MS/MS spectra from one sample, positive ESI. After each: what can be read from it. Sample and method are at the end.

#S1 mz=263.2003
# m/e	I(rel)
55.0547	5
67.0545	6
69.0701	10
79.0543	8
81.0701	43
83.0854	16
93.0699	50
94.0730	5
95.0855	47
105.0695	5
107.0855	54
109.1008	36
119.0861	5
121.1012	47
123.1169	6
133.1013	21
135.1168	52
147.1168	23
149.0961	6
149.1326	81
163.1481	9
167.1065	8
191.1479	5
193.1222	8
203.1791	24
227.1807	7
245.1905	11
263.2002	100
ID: Assigned ions: 149.1326 C11H17+, 107.0855 C8H11+. Composition C17H27O2+; not identified further. Confidence 1.00. Eluted at 404 s.

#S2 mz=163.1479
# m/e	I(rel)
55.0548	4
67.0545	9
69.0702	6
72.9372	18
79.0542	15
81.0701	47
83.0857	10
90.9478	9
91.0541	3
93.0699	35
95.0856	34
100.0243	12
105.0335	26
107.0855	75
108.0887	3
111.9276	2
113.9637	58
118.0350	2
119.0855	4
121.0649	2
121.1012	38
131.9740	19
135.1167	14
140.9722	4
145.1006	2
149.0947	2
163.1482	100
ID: Peaks explained: 107.0855 C8H11+, 81.0701 C6H9+. Composition C12H19+; not identified further. Confidence 0.99. Eluted at 404 s.

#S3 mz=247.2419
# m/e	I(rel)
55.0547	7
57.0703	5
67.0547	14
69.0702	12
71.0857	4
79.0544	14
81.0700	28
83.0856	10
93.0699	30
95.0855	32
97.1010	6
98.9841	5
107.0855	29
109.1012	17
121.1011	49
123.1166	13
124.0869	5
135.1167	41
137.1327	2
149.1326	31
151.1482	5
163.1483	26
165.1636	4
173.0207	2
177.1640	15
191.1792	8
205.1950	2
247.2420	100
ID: Fragment formulas: 149.1326 C11H17+, 135.1167 C10H15+, 121.1011 C9H13+, 95.0855 C7H11+. Composition C18H31+; not identified further. Confidence 1.00. Eluted at 410 s.

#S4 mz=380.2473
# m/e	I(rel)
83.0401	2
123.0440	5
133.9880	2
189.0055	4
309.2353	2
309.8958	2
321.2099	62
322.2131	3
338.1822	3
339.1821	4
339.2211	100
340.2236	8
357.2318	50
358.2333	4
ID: No confident match or formula. Eluted at 416 s.

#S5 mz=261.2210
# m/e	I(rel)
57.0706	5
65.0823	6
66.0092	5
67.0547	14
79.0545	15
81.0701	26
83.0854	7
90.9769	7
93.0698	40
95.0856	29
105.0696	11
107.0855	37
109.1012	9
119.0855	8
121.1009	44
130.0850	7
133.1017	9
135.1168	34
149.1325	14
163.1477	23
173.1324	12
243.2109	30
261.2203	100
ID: Assigned ions: 121.1009 C9H13+, 107.0855 C8H11+, 93.0698 C7H9+. Composition C18H29O+; not identified further. Confidence 1.00. Eluted at 419 s.

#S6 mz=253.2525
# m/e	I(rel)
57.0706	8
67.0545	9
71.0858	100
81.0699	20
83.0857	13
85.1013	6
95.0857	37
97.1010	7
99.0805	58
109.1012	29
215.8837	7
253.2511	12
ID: Fragment formulas: 99.0805 C6H11O+, 71.0858 C5H11+. Composition C17H33O+; not identified further. Confidence 1.00. Eluted at 423 s.

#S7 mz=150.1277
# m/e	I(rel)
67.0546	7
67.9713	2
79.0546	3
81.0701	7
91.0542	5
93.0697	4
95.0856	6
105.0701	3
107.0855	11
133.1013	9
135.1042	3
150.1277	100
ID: Fragments: 133.1013 C10H13+, 107.0855 C8H11+, 81.0701 C6H9+, 67.0546 C5H7+. Composition C10H16N+; not identified further. Confidence 1.00. Eluted at 428 s.

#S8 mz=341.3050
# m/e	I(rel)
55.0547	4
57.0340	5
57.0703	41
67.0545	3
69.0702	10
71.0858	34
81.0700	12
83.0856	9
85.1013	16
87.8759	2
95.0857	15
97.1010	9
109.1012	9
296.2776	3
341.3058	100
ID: Fragment formulas: 95.0857 C7H11+, 85.1013 C6H13+, 81.0700 C6H9+, 71.0858 C5H11+, 69.0702 C5H9+, 57.0703 C4H9+. Composition C21H41O3+; not identified further. Likely class: Glycerolipids. Confidence 1.00. Eluted at 432 s.

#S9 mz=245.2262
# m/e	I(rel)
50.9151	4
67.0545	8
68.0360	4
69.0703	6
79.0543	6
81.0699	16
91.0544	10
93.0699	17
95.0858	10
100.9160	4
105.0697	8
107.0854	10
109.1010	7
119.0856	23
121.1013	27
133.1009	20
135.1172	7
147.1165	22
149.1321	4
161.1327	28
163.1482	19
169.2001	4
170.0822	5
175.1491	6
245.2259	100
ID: Fragment formulas: 161.1327 C12H17+, 121.1013 C9H13+. Composition C18H29+; not identified further. Confidence 1.00. Eluted at 437 s.

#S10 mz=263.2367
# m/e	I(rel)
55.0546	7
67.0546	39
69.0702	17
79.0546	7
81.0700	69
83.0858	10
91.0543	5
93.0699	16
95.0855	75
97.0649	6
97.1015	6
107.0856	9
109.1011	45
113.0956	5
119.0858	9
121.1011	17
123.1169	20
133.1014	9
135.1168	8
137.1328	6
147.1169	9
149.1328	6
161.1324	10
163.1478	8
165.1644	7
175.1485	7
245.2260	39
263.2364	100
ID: Fragments: 95.0855 C7H11+, 81.0700 C6H9+. Composition C18H31O+; not identified further. Likely class: Fatty Acyls. Confidence 1.00. Eluted at 438 s.

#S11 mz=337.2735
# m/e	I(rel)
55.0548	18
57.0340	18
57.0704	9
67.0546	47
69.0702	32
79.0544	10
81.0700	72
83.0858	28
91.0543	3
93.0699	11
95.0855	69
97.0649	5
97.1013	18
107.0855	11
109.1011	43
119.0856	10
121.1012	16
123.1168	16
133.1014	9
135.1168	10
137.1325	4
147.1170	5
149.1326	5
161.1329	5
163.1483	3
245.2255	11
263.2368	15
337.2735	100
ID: Peaks explained: 95.0855 C7H11+, 81.0700 C6H9+, 67.0546 C5H7+. Composition C21H37O3+; not identified further. Confidence 1.00. Eluted at 438 s.

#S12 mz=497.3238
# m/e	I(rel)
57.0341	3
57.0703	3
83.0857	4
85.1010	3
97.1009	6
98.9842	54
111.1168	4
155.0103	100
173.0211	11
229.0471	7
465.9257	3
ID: Fragments: 155.0103 C3H8O5P+, 98.9842 H4O4P+. [M+H]+ of LPG O-18:1, C24H49O8P. Confidence 0.95. Eluted at 447 s.

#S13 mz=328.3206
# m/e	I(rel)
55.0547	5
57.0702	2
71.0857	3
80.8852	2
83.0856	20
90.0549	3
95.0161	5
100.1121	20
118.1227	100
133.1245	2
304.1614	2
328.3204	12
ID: Fragments: 118.1227 C6H16NO+, 100.1121 C6H14N+, 83.0856 C6H11+, 55.0547 C4H7+. Likely formula C20H41NO2 ([M+H]+, ion C20H42NO2+). Confidence 0.94. Eluted at 449 s.

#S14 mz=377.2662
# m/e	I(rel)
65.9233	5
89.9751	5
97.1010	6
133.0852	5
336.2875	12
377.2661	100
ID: Not annotated. Eluted at 450 s.

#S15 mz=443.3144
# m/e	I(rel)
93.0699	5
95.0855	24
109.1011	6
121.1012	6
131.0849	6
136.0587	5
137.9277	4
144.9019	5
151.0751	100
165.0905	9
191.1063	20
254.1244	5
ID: Composition C28H43O4+; not identified further. Confidence 1.00. Eluted at 456 s.
Structure candidates for C28H42O4 [M+H]+, most likely first: 0.14 CC(=CCCC1(C)CCc2c(C)c(O)cc(C)c2O1)CCC=C(C)CCCC(C)C(=O)O; 0.13 COc1cc(C)c2c(c1)CCC(C)(CCC=C(C)CCC=C(C)CCCC(C)C(=O)O)O2; 0.06 CC(=CCCC1(C)CCc2cc(O)c(C)c(C)c2O1)CCC=C(C)CCCC(C)C(=O)O (in silico); 0.67 none of these

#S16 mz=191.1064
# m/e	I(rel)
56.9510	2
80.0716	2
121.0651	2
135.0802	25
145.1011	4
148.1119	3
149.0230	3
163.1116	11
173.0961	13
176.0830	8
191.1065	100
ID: Main product ions: 173.0961 C12H13O+, 163.1116 C11H15O+, 145.1011 C11H13+, 135.0802 C9H11O+, 121.0651 C8H9O+. Composition C12H15O2+; not identified further. Confidence 1.00. Eluted at 456 s.

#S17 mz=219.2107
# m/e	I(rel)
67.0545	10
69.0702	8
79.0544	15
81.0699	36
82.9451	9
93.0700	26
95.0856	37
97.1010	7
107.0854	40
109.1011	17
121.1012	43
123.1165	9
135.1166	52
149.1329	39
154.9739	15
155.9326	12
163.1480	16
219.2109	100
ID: Fragments: 149.1329 C11H17+, 135.1166 C10H15+, 121.1012 C9H13+, 107.0854 C8H11+. Composition C16H27+; not identified further. Confidence 1.00. Eluted at 460 s.

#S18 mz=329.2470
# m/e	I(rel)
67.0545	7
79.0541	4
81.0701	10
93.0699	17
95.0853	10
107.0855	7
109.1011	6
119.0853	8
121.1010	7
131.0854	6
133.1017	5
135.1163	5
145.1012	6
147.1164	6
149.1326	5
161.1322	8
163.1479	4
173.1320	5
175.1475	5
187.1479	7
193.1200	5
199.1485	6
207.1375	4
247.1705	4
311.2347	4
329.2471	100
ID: Fragment formulas: 187.1479 C14H19+, 161.1322 C12H17+, 119.0853 C9H11+, 95.0853 C7H11+, 93.0699 C7H9+, 81.0701 C6H9+. Composition C22H33O2+; not identified further. Likely class: Fatty Acyls. Confidence 1.00. Eluted at 462 s.

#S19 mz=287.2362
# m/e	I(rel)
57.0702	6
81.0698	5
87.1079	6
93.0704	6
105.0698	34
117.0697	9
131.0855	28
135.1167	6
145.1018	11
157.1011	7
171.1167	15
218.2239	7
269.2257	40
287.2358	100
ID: Assigned ions: 269.2257 C20H29+, 171.1167 C13H15+, 131.0855 C10H11+, 105.0698 C8H9+. Composition C20H31O+; not identified further. Likely class: Fatty Acyls. Confidence 1.00. Eluted at 467 s.

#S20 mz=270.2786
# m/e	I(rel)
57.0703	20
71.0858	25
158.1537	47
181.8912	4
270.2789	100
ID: Assigned ions: 158.1537 C9H20NO+, 71.0858 C5H11+, 57.0703 C4H9+. Likely formula C17H35NO ([M+H]+, ion C17H36NO+). Confidence 0.97. Eluted at 469 s.
Structure candidates for C17H35NO [M+H]+, most likely first: 0.28 N,N-bis(2-ethylhexyl)formamide, CCCCC(CC)CN(C=O)CC(CC)CCCC; 0.06 N,N-dioctylformamide, CCCCCCCCN(C=O)CCCCCCCC; 0.04 N-octylnonanamide, CCCCCCCCNC(=O)CCCCCCCC; 0.62 none of these

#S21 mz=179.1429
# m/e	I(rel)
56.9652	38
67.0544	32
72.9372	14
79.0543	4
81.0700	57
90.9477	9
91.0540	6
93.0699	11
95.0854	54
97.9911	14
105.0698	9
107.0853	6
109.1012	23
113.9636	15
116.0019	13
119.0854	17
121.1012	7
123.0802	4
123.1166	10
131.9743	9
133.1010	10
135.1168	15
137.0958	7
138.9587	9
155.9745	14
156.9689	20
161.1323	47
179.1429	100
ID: Fragments: 161.1323 C12H17+, 119.0854 C9H11+, 109.1012 C8H13+, 95.0854 C7H11+, 81.0700 C6H9+, 67.0544 C5H7+. Composition C12H19O+; not identified further. Confidence 1.00. Eluted at 472 s.

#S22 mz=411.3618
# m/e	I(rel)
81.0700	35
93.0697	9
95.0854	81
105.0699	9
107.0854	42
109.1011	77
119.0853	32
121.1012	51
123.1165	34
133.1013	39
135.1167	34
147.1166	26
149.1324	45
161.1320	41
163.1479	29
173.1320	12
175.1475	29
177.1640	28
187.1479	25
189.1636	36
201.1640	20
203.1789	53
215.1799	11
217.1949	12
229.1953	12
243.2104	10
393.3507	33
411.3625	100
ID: Fragment formulas: 203.1789 C15H23+, 121.1012 C9H13+, 109.1011 C8H13+, 95.0854 C7H11+. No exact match. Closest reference: a known compound, CC(=CCCC(C)C1CCC2(C)C3=CCC4C(C)(C)C(=O)CCC4(C)C3CCC12C)C(=O)O ([M+H]+ 455.3520), shifted by -43.9898 (-CO2). So [M+H]+ of C29H46O. Likely change: a carboxyl group missing. Treat the relationship as a lead only. Eluted at 474 s.

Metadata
Species: Rattus norvegicus
Acquired on: Q Exactive
This injection: extract: 50% MeOH; setting: site NY; material: cecum; method: C18 reverse phase, positive mode, Q Exactive
Data set: CMI - SEED - Cecum Metabolomics
MassIVE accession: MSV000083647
